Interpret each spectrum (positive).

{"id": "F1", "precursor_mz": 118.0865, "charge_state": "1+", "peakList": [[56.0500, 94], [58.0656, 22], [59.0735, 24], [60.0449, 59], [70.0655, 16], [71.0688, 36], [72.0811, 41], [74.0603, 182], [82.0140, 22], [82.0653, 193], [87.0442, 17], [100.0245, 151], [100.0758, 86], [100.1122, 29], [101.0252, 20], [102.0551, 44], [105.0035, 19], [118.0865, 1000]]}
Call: The ion is C5H12NO2+. (p = 1.00). RT 0.2 min.
Peak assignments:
- 118.0865 = C5H12NO2+ precursor
- 102.0551 = C4H8NO2+ (CH4 lost)
- 100.0758 = C5H10NO+ (H2O lost)
- 87.0442 = C4H7O2+ (CH5N lost)
- 82.0653 = C5H8N+ (2 H2O lost)
- 74.0603 = C3H8NO+ (C2H4O lost)
- 72.0811 = C4H10N+ (CH2O2 lost)
- 70.0655 = C4H8N+ (CH4O2 lost)
- 60.0449 = C2H6NO+ (C3H6O lost)
- 58.0656 = C3H8N+ (C2H4O2 lost)
- 56.0500 = C3H6N+ (C2H6O2 lost)

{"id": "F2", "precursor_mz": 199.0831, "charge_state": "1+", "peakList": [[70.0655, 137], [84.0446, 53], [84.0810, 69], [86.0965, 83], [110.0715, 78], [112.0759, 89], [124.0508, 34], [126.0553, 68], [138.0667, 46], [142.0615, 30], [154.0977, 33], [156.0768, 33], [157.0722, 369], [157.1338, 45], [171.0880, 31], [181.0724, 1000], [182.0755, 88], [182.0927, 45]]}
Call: C7H11N4O3+; most likely C7H10N4O3 as [M+H]+. No structure assigned. Likely class: Organonitrogen compounds. (p = 0.96). RT 0.3 min.
Chance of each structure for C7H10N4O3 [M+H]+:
- 5-Acetylamino-6-amino-3-methyluracil, CC(=O)Nc1c(N)[nH]c(=O)n(C)c1=O: 30%
- 6-amino-5[N-methylformylamino]-1-methyluracil, CC(=O)Nc1c(O)nc(=O)n(C)c1N: 5%
- Cn1c(=O)[nH]c(N)c(NCC=O)c1=O: 5%
- 6-Amino-5-formamido-1,3-dimethyluracil, Cn1c(N)c(NC=O)c(=O)n(C)c1=O: 3%
- not listed: 57%
Peak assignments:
- 181.0724 = C7H9N4O2+ (H2O lost)
- 157.0722 = C5H9N4O2+ (C2H2O lost)
- 138.0667 = C6H8N3O+ (CH3NO2 lost)
- 126.0553 = C6H8NO2+ (CH3N3O lost)
- 112.0759 = C6H10NO+ (CHN3O2 lost)
- 110.0715 = C5H8N3+ (C2H3NO3 lost)
- 84.0810 = C5H10N+ (C2HN3O3 lost)
- 84.0446 = C4H6NO+ (C3H5N3O2 lost)
- 70.0655 = C4H8N+ (C3H3N3O3 lost)

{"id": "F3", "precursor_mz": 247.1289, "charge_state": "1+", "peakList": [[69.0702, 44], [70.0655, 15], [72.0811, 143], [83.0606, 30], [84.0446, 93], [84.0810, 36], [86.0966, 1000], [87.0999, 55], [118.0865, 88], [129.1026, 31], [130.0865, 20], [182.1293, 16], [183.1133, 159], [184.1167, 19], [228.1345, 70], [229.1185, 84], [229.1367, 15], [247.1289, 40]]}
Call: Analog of gamma-Glutamyl-2-aminobutyric acid (CCC(NC(=O)CCC(N)C(=O)O)C(=O)O); mass difference +14.0157, +CH2. That gives C10H18N2O5 ([M+H]+). The link is tentative. RT 0.3 min.
Peak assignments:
- 247.1289 = C10H19N2O5+ precursor
- 130.0865 = C6H12NO2+ (C4H7NO3 lost)
- 118.0865 = C5H12NO2+ (C5H7NO3 lost)
- 86.0966 = C5H12N+ (C5H7NO5 lost)
- 84.0810 = C5H10N+ (C5H9NO5 lost)
- 84.0446 = C4H6NO+ (C6H13NO4 lost)
- 72.0811 = C4H10N+ (C6H9NO5 lost)
- 69.0702 = C5H9+ (C5H10N2O5 lost)

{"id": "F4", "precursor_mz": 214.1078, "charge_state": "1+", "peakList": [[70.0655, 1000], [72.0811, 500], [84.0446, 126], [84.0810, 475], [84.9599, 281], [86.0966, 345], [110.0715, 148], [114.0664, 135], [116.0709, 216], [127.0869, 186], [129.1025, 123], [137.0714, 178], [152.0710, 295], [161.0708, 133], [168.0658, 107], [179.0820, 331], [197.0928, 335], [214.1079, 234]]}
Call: C10H16NO4+; most likely C10H15NO4 as [M+H]+. No structure assigned. (p = 0.90). RT 0.3 min.
Peak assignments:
- 214.1079 = C10H16NO4+ precursor
- 168.0658 = C8H10NO3+ (C2H6O lost)
- 152.0710 = C8H10NO2+ (C2H6O2 lost)
- 116.0709 = C5H10NO2+ (C5H6O2 lost)
- 86.0966 = C5H12N+ (C5H4O4 lost)
- 84.0810 = C5H10N+ (C5H6O4 lost)
- 84.0446 = C4H6NO+ (C6H10O3 lost)
- 72.0811 = C4H10N+ (C6H6O4 lost)
- 70.0655 = C4H8N+ (C6H8O4 lost)

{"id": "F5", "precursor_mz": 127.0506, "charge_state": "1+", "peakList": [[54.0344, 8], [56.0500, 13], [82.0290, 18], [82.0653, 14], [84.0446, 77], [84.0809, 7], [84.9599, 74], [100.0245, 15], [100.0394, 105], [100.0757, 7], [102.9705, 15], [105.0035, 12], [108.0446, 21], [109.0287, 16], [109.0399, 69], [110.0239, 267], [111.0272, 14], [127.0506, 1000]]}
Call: [M+H]+ of C5H6N2O2. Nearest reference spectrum Thymine, Cc1c[nH]c(=O)[nH]c1=O; the fit is partial, so an isomer is as likely. RT 0.5 min.
Peak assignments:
- 127.0506 = C5H7N2O2+ precursor
- 110.0239 = C5H4NO2+ (NH3 lost)
- 109.0399 = C5H5N2O+ (H2O lost)
- 84.0446 = C4H6NO+ (HNCO lost)
- 82.0290 = C4H4NO+ (CH3NO lost)
- 56.0500 = C3H6N+ (C2HNO2 lost)
- 54.0344 = C3H4N+ (C2H3NO2 lost)

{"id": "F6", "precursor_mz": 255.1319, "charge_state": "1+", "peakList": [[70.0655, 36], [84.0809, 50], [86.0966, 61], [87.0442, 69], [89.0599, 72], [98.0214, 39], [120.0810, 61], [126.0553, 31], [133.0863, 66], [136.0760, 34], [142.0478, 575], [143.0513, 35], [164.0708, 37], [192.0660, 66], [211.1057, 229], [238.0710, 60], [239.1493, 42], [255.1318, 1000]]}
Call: C10H20N2NaO4+; most likely C10H20N2O4 as [M+Na]+. No structure assigned. Likely class: Carboxylic acids and derivatives. (p = 0.95). RT 0.5 min.
Peak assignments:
- 255.1318 = C10H20N2NaO4+ precursor
- 211.1057 = C8H16N2NaO3+ (C2H4O lost)
- 164.0708 = C9H10NO2+ (CH10NNaO2 lost)
- 142.0478 = C4H9NNaO3+ (C6H11NO lost)
- 136.0760 = C8H10NO+ (C2H10NNaO3 lost)
- 133.0863 = C6H13O3+ (C4H7N2NaO lost)
- 126.0553 = C6H8NO2+ (C4H12NNaO2 lost)
- 120.0810 = C8H10N+ (C2H10NNaO4 lost)
- 98.0214 = C2H5NNaO2+ (C8H15NO2 lost)
- 89.0599 = C4H9O2+ (C6H11N2NaO2 lost)
- 87.0442 = C4H7O2+ (C6H13N2NaO2 lost)
- 86.0966 = C5H12N+ (C5H8NNaO4 lost)
- 84.0809 = C5H10N+ (C5H10NNaO4 lost)
- 70.0655 = C4H8N+ (C6H12NNaO4 lost)

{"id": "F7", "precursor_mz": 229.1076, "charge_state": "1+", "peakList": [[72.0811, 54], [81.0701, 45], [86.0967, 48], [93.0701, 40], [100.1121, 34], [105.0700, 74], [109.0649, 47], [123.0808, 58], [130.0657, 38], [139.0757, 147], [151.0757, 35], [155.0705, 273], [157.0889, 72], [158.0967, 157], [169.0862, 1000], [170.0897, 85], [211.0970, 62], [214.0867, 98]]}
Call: C11H17O5+; most likely C11H16O5 as [M+H]+. No structure assigned. (p = 0.93). RT 2.2 min.
Peak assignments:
- 211.0970 = C11H15O4+ (H2O lost)
- 169.0862 = C9H13O3+ (C2H4O2 lost)
- 155.0705 = C8H11O3+ (C3H6O2 lost)
- 139.0757 = C8H11O2+ (C3H6O3 lost)
- 123.0808 = C8H11O+ (C3H6O4 lost)
- 109.0649 = C7H9O+ (C4H8O4 lost)
- 105.0700 = C8H9+ (C3H8O5 lost)
- 81.0701 = C6H9+ (C5H8O5 lost)

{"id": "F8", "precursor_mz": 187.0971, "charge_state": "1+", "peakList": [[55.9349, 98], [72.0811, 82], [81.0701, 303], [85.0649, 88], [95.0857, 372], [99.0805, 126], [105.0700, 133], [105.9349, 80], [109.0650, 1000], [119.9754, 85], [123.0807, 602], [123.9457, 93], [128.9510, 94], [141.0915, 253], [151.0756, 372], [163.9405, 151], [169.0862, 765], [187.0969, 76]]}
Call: C9H15O4+; most likely C9H14O4 as [M+H]+. No structure assigned. (p = 0.94). RT 2.3 min.
Chance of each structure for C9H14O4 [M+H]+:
- 1,1-Cyclopentanediacetic acid, O=C(O)CC1(CC(=O)O)CCCC1: 10%
- not listed: 90%
Peak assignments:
- 187.0969 = C9H15O4+ precursor
- 169.0862 = C9H13O3+ (H2O lost)
- 151.0756 = C9H11O2+ (2 H2O lost)
- 141.0915 = C8H13O2+ (CH2O2 lost)
- 123.0807 = C8H11O+ (CH2O2 + H2O lost)
- 109.0650 = C7H9O+ (C2H6O3 lost)
- 105.0700 = C8H9+ (CH6O4 lost)
- 99.0805 = C6H11O+ (C3H4O3 lost)
- 95.0857 = C7H11+ (C2H4O4 lost)
- 85.0649 = C5H9O+ (C4H6O3 lost)
- 81.0701 = C6H9+ (C3H6O4 lost)

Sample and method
Sample origin: Homo sapiens
Acquired on: Q Exactive
Preparation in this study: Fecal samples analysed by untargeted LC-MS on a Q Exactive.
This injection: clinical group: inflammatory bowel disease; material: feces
Dataset: IBD Stool Samples Metabolomics
MassIVE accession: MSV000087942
